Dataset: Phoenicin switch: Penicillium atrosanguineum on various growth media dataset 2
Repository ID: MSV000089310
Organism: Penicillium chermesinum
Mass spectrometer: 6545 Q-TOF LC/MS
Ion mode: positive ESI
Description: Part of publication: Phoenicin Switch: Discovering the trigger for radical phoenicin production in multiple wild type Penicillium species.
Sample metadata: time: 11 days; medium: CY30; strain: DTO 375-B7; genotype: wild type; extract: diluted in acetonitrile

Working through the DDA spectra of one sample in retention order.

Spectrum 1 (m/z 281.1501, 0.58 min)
55.0536=644(C4H7+) 57.0585=74 72.0808=1000(C4H10N+ valine immonium) 91.0575=83 103.0554=37 119.0491=42(C8H7O+ loss of C6H14N2O3) 123.0422=37(C7H7O2+ loss of C7H14N2O2) 134.0586=124 136.0751=169(C8H10NO+ tyrosine immonium) 180.8961=54
What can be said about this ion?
[M+H]+ of Val-Tyr (C14H20N2O4); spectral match. CC(C)C(N)C(=O)NC(Cc1ccc(O)cc1)C(=O)O. (Organic acids and derivatives > Carboxylic acids and derivatives)

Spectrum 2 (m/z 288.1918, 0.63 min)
55.0534=70(C4H7+) 83.0874=159 84.0449=435(C4H6NO+) 85.0496=49 100.1121=96(C6H14N+ loss of C7H12N2O4) 118.1232=1000(C6H16NO+ loss of C7H10N2O3) 129.1306=34 136.9312=34 143.0815=199(C6H11N2O2+ loss of C7H15NO2) 155.8999=58 171.0777=334(C7H11N2O3+ loss of C6H15NO) 195.1240=40 210.1584=65(C11H20N3O+ loss of C2H6O3) 211.1464=124 224.0182=41 228.1706=70(C11H22N3O2+ loss of C2H4O2) 229.1541=72(C11H21N2O3+ loss of C2H5NO) 252.1751=41 253.1536=281(C13H21N2O3+ loss of H2O + NH3) 266.1118=43 270.1809=503(C13H24N3O3+ loss of H2O)
What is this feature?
Ion C13H26N3O4+, likely [M+H]+ of C13H25N3O4; structure open. Likely class: Carboxylic acids and derivatives. Estimated probability 0.93.

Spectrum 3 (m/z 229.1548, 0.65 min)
55.0536=53(C4H7+ loss of C7H14N2O3) 71.0484=62(C4H7O+ loss of C7H14N2O2) 84.0453=61(C4H6NO+ loss of C7H15NO2) 86.0959=101(C5H12N+ loss of C6H9NO3) 88.0754=53(C4H10NO+ loss of C7H11NO2) 92.0241=43 98.0613=121(C5H8NO+ loss of C6H13NO2) 109.0776=36 115.0890=35 118.1232=129(C6H16NO+ loss of C5H5NO2) 141.0672=33 141.1020=107(C7H13N2O+ loss of C4H8O2) 156.1018=31 161.0639=36 166.1215=81(C10H16NO+ loss of CH5NO2) 169.0972=139(C8H13N2O2+ loss of C3H8O) 178.0615=35 183.1492=333(C10H19N2O+ loss of CH2O2) 211.1065=198 211.1449=1000(C11H19N2O2+ loss of H2O) 229.1540=187(C11H21N2O3+ precursor)
Which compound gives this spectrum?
Composition C11H21N2O3+; not identified further. Estimated probability 1.00.

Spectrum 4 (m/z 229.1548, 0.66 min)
41.0400=599(C3H5+ loss of C8H16N2O3) 42.0334=205(C2H4N+ loss of C9H17NO3) 43.0543=1000(C3H7+ loss of C8H14N2O3) 44.0490=608(C2H6N+ loss of C9H15NO3) 55.0549=224(C4H7+ loss of C7H14N2O3) 67.0416=238 67.0537=161(C5H7+ loss of C6H14N2O3) 69.0697=570(C5H9+ loss of C6H12N2O3) 70.0650=605(C4H8N+ loss of C7H13NO3) 71.0492=484(C4H7O+ loss of C7H14N2O2) 71.0600=142(C3H7N2+ loss of C8H14O3) 80.0493=263(C5H6N+ loss of C6H15NO3) 82.0661=140(C5H8N+ loss of C6H13NO3) 84.0453=151(C4H6NO+ loss of C7H15NO2) 85.0400=432(C3H5N2O+ loss of C8H16O2) 86.0976=280(C5H12N+ loss of C6H9NO3) 91.0550=229(C7H7+ loss of C4H14N2O3) 92.0479=140(C6H6N+ loss of C5H15NO3) 96.0851=162 98.0603=955(C5H8NO+ loss of C6H13NO2) 100.0393=245(C4H6NO2+ loss of C7H15NO) 113.0330=437(C4H5N2O2+ loss of C7H16O)
Best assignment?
Ion C11H21N2O3+, likely [M+H]+ of C11H20N2O3; structure open. Estimated probability 0.96.
Ranked candidates for C11H20N2O3 [M+H]+: 5S-hydroxynorvaline-S-Ile, CCC(C)C1NC(=O)C(CCCO)NC1=O (0.09) | CC(C)CC1NC(=O)C(CCCO)NC1=O (in silico) (0.07) | not listed (0.84)

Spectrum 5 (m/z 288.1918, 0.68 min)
83.0597=52(C4H7N2+) 83.0851=52(C6H11+) 84.0452=627(C4H6NO+) 100.1120=75(C6H14N+ loss of C7H12N2O4) 101.0726=48(C4H9N2O+ loss of C9H17NO3) 118.1233=1000(C6H16NO+ loss of C7H10N2O3) 126.0543=39 129.0678=60(C10H9+ loss of C3H17N3O4) 143.0818=183(C6H11N2O2+ loss of C7H15NO2) 171.0765=297(C7H11N2O3+ loss of C6H15NO) 210.1585=44(C11H20N3O+ loss of C2H6O3) 229.1533=68(C11H21N2O3+ loss of C2H5NO) 253.1542=211(C13H21N2O3+ loss of H2O + NH3) 270.1812=289(C13H24N3O3+ loss of H2O) 271.1650=70(C13H23N2O4+ loss of NH3)
What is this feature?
Ion C13H26N3O4+, likely [M+H]+ of C13H25N3O4; structure open. Likely class: Carboxylic acids and derivatives. Estimated probability 0.94.

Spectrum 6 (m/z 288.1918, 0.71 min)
55.0532=85(C4H7+) 60.0442=89(C2H6NO+) 83.0847=64(C6H11+) 84.0448=766(C4H6NO+) 100.1118=63(C6H14N+ loss of C7H12N2O4) 118.1232=1000(C6H16NO+ loss of C7H10N2O3) 129.0639=68(C5H9N2O2+ loss of C8H17NO2) 143.0816=267(C6H11N2O2+ loss of C7H15NO2) 162.9206=33 171.0758=258(C7H11N2O3+ loss of C6H15NO) 211.1458=79(C11H19N2O2+ loss of C2H7NO2) 229.1582=76 239.0520=48 253.1534=196(C13H21N2O3+ loss of H2O + NH3) 270.1809=398(C13H24N3O3+ loss of H2O)
What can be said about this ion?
Ion C13H26N3O4+, likely [M+H]+ of C13H25N3O4; structure open. Likely class: Carboxylic acids and derivatives. Estimated probability 0.94.

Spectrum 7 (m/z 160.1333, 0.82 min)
43.0183=34 55.0537=371(C4H7+ loss of C4H11NO2) 60.0443=52(C2H6NO+ loss of C6H12O) 62.9990=49 83.0854=276(C6H11+ loss of C2H7NO2) 100.1120=161(C6H14N+ loss of C2H4O2) 100.9332=46 118.1233=1000(C6H16NO+ loss of C2H2O) 142.1240=106(C8H16NO+ loss of H2O) 160.1315=108(C8H18NO2+ precursor)
Identity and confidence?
Composition C8H18NO2+; not identified further. Estimated probability 1.00.

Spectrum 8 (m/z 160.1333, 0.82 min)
43.0183=127(C2H3O+ loss of C6H15NO) 55.0540=1000(C4H7+ loss of C4H11NO2) 58.0656=36 60.0445=258(C2H6NO+ loss of C6H12O) 83.0851=255(C6H11+ loss of C2H7NO2) 117.0589=35 118.1230=163(C6H16NO+ loss of C2H2O)
Identity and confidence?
Composition C8H18NO2+; not identified further. Estimated probability 1.00.

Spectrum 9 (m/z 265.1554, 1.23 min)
55.0541=679(C4H7+) 57.0584=38 72.0808=1000(C4H10N+ valine immonium) 103.0552=67(C8H7+ loss of C6H14N2O3) 120.0809=135(C8H10N+ phenylalanine immonium)
What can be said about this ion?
Putatively Valylphenylalanine (C14H20N2O3, [M+H]+): CC(C)C(N)C(=O)NC(Cc1ccccc1)C(=O)O. Belongs to Carboxylic acids and derivatives.

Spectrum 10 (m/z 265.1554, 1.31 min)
42.0334=33 55.0545=508(C4H7+) 57.0588=30 72.0808=941(C4H10N+ valine immonium) 77.0391=88(C6H5+ phenyl) 91.0554=76(C7H7+ benzyl/tropylium) 93.0713=141(C7H9+ (piece *Cc1ccccc1)) 103.0552=858(C8H7+ loss of C6H14N2O3) 120.0811=1000(C8H10N+ phenylalanine immonium)
What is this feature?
Valylphenylalanine, C14H20N2O3, [M+H]+, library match (level 2). SMILES C(C)(C)C(N)C(=O)NC(Cc1ccccc1)C(=O)O. Compound class: Carboxylic acids and derivatives.

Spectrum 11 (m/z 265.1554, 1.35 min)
53.0384=60 55.0546=454(C4H7+) 56.0504=69 56.9647=100 65.0398=110 72.0808=958(C4H10N+ loss of C10H11NO3) 79.0581=60 91.0559=87(C7H7+ loss of C7H14N2O3) 103.0542=1000(C8H7+ loss of C6H14N2O3) 107.0511=76 118.9189=272 120.0807=608(C8H10N+ loss of C6H11NO3)
Annotation?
C14H20N2O3, [M+H]+: Valylphenylalanine or an isomer (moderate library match). CC(C)C(N)C(=O)NC(Cc1ccccc1)C(=O)O. Compound class: Organic acids and derivatives / Carboxylic acids and derivatives.

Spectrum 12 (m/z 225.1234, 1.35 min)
165.1033=128(C9H13N2O+ loss of C2H4O2) 179.1180=115(C10H15N2O+ loss of CH2O2) 207.1135=1000(C11H15N2O2+ loss of H2O) 225.1228=96(C11H17N2O3+ precursor)
What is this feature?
Ion C11H17N2O3+, likely [M+H]+ of C11H16N2O3; structure open. Estimated probability 0.97.

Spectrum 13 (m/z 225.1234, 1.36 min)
43.0547=131(C3H7+ loss of C8H10N2O3) 95.0596=96(C5H7N2+ loss of C6H10O3) 109.0382=38 109.0777=42 123.0559=484(C6H7N2O+ loss of C5H10O2) 136.0634=48 137.0722=223(C7H9N2O+ loss of C4H8O2) 151.1240=36 165.1032=642(C9H13N2O+ loss of C2H4O2) 179.1180=1000(C10H15N2O+ loss of CH2O2) 207.1138=432(C11H15N2O2+ loss of H2O)
Which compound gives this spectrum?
Ion C11H17N2O3+, likely [M+H]+ of C11H16N2O3; structure open. Likely class: Diazines. Estimated probability 0.99.
Ranked candidates for C11H16N2O3 [M+H]+: CC(C)Cc1cnc(CCC(=O)O)c(=O)[nH]1 (in silico) (0.16) | CC(C)Cc1ncc(CCC(=O)O)c(=O)[nH]1 (0.06) | CC(C)Cc1ncc(CCC(=O)O)nc1O (in silico) (0.03) | not listed (0.75)

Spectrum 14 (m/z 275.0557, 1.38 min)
69.0327=118(C4H5O+) 91.0549=30 107.0509=36 123.0452=40 129.0713=57(C10H9+ loss of C4H2O6) 175.0763=94(C11H11O2+ loss of C3O4) 189.0177=44 191.0704=337(C11H11O3+ loss of C3O3) 193.0495=40(C10H9O4+ loss of C4H2O2) 201.0540=76(C12H9O3+ loss of C2H2O3) 203.0690=131(C12H11O3+ loss of C2O3) 213.0551=59(C13H9O3+ loss of CH2O3) 219.0643=1000(C12H11O4+ loss of C2O2) 224.9085=35 229.0485=327(C13H9O4+ loss of CH2O2) 231.0659=317(C13H11O4+ loss of CO2) 247.0597=524(C13H11O5+ loss of CO) 257.0444=414(C14H9O5+ loss of H2O) 275.0550=430(C14H11O6+ precursor)
Best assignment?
Best ion formula, uncertain: C14H11O6+. Estimated probability 0.80.

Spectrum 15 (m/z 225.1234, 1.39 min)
128.9496=41 165.1015=114(C9H13N2O+ loss of C2H4O2) 179.1163=117(C10H15N2O+ loss of CH2O2) 207.1129=1000(C11H15N2O2+ loss of H2O) 225.1216=103(C11H17N2O3+ precursor)
Identity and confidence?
Ion C11H17N2O3+, likely [M+H]+ of C11H16N2O3; structure open. Estimated probability 0.95.

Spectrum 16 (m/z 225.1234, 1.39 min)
43.0542=115(C3H7+ loss of C8H10N2O3) 81.0458=58(C4H5N2+ loss of C7H12O3) 84.9601=35 91.0417=31 119.0616=34 123.0551=331(C6H7N2O+ loss of C5H10O2) 135.0527=39 136.0627=43 136.0989=36 137.0719=183(C7H9N2O+ loss of C4H8O2) 165.1029=573(C9H13N2O+ loss of C2H4O2) 179.1171=1000(C10H15N2O+ loss of CH2O2) 207.1127=320(C11H15N2O2+ loss of H2O)
What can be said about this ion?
Ion C11H17N2O3+, likely [M+H]+ of C11H16N2O3; structure open. Likely class: Diazines. Estimated probability 0.99.
Ranked candidates for C11H16N2O3 [M+H]+: CC(C)Cc1cnc(CCC(=O)O)c(=O)[nH]1 (in silico) (0.07) | CC(C)Cc1ncc(CCC(=O)O)[nH]c1=O (in silico) (0.05) | not listed (0.88)

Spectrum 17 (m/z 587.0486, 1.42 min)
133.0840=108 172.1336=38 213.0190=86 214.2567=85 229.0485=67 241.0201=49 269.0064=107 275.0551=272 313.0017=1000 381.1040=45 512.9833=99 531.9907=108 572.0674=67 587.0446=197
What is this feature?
Not annotated.

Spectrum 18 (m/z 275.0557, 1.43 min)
69.0331=134(C4H5O+) 119.0859=30 129.0711=48(C10H9+ loss of C4H2O6) 163.0754=74 173.0591=115(C11H9O2+ loss of C3H2O4) 175.0759=100(C11H11O2+ loss of C3O4) 185.0587=35 189.0183=81 191.0703=452(C11H11O3+ loss of C3O3) 201.0552=180(C12H9O3+ loss of C2H2O3) 203.0694=121(C12H11O3+ loss of C2O3) 213.0542=64(C13H9O3+ loss of CH2O3) 219.0649=1000(C12H11O4+ loss of C2O2) 229.0489=345(C13H9O4+ loss of CH2O2) 231.0658=343(C13H11O4+ loss of CO2) 247.0598=777(C13H11O5+ loss of CO) 257.0443=405(C14H9O5+ loss of H2O) 275.0550=888(C14H11O6+ precursor)
What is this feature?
Best ion formula, uncertain: C14H11O6+. Estimated probability 0.80.

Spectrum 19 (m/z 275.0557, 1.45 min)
69.0330=98(C4H5O+) 157.0641=54(C11H9O+ loss of C3H2O5) 163.0752=45 173.0598=112(C11H9O2+ loss of C3H2O4) 175.0764=77(C11H11O2+ loss of C3O4) 177.0546=55(C10H9O3+ loss of C4H2O3) 189.0182=53 191.0713=614(C11H11O3+ loss of C3O3) 193.0499=33 201.0547=158(C12H9O3+ loss of C2H2O3) 203.0694=166(C12H11O3+ loss of C2O3) 205.0498=51(C11H9O4+ loss of C3H2O2) 213.0543=81(C13H9O3+ loss of CH2O3) 219.0652=1000(C12H11O4+ loss of C2O2) 229.0501=302(C13H9O4+ loss of CH2O2) 231.0662=379(C13H11O4+ loss of CO2) 247.0600=616(C13H11O5+ loss of CO) 257.0450=505(C14H9O5+ loss of H2O) 275.0551=594(C14H11O6+ precursor)
Annotation?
Best ion formula, uncertain: C14H11O6+. Estimated probability 0.80.

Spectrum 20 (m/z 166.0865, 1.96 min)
77.0157=67 81.9374=91 92.9681=155 103.0555=208(C8H7+ loss of CH5NO2) 120.0809=1000(C8H10N+ loss of CH2O2)
Best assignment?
Ion C9H12NO2+, likely [M+H]+ of C9H11NO2; structure open. Estimated probability 0.99.
Ranked candidates for C9H11NO2 [M+H]+: Phenylalanine, NC(Cc1ccccc1)C(=O)O (0.46) | Atrolactamide, CC(O)(C(N)=O)c1ccccc1 (0.03) | not listed (0.51)

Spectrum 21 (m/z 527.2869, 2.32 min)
72.0809=61(C4H10N+) 120.0808=142(C8H10N+) 136.0756=54(C8H10NO+) 182.0820=58(C9H12NO3+) 219.1488=92(C13H19N2O+) 233.1621=29 235.1448=109 247.1450=185 263.1382=244(C14H19N2O3+) 265.1542=834(C14H21N2O3+) 281.1503=278 311.1376=41 346.2137=180 365.1831=36 410.2079=122(C23H28N3O4+ loss of C5H11NO2) 428.2176=87(C23H30N3O5+ loss of C5H9NO) 527.2867=1000(C28H39N4O6+ precursor)
Best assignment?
Ion C28H39N4O6+, likely [M+H]+ of C28H38N4O6; structure open. Estimated probability 0.99.
Ranked candidates for C28H38N4O6 [M+H]+: CC(C)C(N)C(=O)NC(Cc1ccc(O)cc1)C(=O)NC(Cc1ccccc1)C(=O)NC(C(=O)O)C(C)C (in silico) (0.18) | not listed (0.82)

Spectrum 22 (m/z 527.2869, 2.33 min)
72.0806=630(C4H10N+) 120.0810=1000(C8H10N+) 136.0757=713(C8H10NO+) 219.1502=38 235.1453=33
Best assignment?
Composition C28H39N4O6+; not identified further. Likely class: Polypeptides. Estimated probability 1.00.

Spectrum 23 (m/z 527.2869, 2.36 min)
72.0810=62(C4H10N+) 120.0806=131(C8H10N+) 136.0752=61(C8H10NO+) 219.1496=49(C13H19N2O+) 235.1440=226(C13H19N2O2+) 247.1451=144 263.1390=301(C14H19N2O3+) 264.1461=51 265.1539=1000(C14H21N2O3+) 266.1562=35 281.1514=58 283.1431=38 311.1374=57 346.2133=71 365.1848=36 410.2077=193(C23H28N3O4+ loss of C5H11NO2) 428.2168=57(C23H30N3O5+ loss of C5H9NO) 527.2841=889(C28H39N4O6+ precursor)
What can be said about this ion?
Ion C28H39N4O6+, likely [M+H]+ of C28H38N4O6; structure open. Estimated probability 1.00.
Ranked candidates for C28H38N4O6 [M+H]+: CC(C)C(N)C(=O)NC(Cc1ccc(O)cc1)C(=O)NC(Cc1ccccc1)C(=O)NC(C(=O)O)C(C)C (in silico) (0.18) | not listed (0.82)

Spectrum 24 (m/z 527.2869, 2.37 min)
72.0805=455(C4H10N+) 120.0806=1000(C8H10N+) 136.0754=850(C8H10NO+) 219.1492=32
Identity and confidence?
Composition C28H39N4O6+; not identified further. Likely class: Polypeptides. Estimated probability 1.00.

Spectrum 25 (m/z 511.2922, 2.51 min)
72.0806=207(C4H10N+) 120.0810=185(C8H10N+) 166.0884=41 171.1506=23 199.1436=68(C10H19N2O2+) 219.1490=246(C13H19N2O+) 247.1447=619 265.1548=663(C14H21N2O3+) 266.1559=35 295.1429=33(C18H19N2O2+) 301.1920=50 346.2133=249 347.2105=24 364.2253=23 374.2069=21 511.2916=1000(C28H39N4O5+ precursor)
Identity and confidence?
Ion C28H39N4O5+, likely [M+H]+ of C28H38N4O5; structure open. Estimated probability 0.99.
Ranked candidates for C28H38N4O5 [M+H]+: Bilaid A, CC(C)C(NC(=O)C(N)Cc1ccccc1)C(=O)NC(C(=O)NC(Cc1ccccc1)C(=O)O)C(C)C (0.44) | CC(C)C(N)C(=O)NC(Cc1ccccc1)C(=O)NC(C(=O)NC(Cc1ccccc1)C(=O)O)C(C)C (in silico) (0.03) | not listed (0.53)
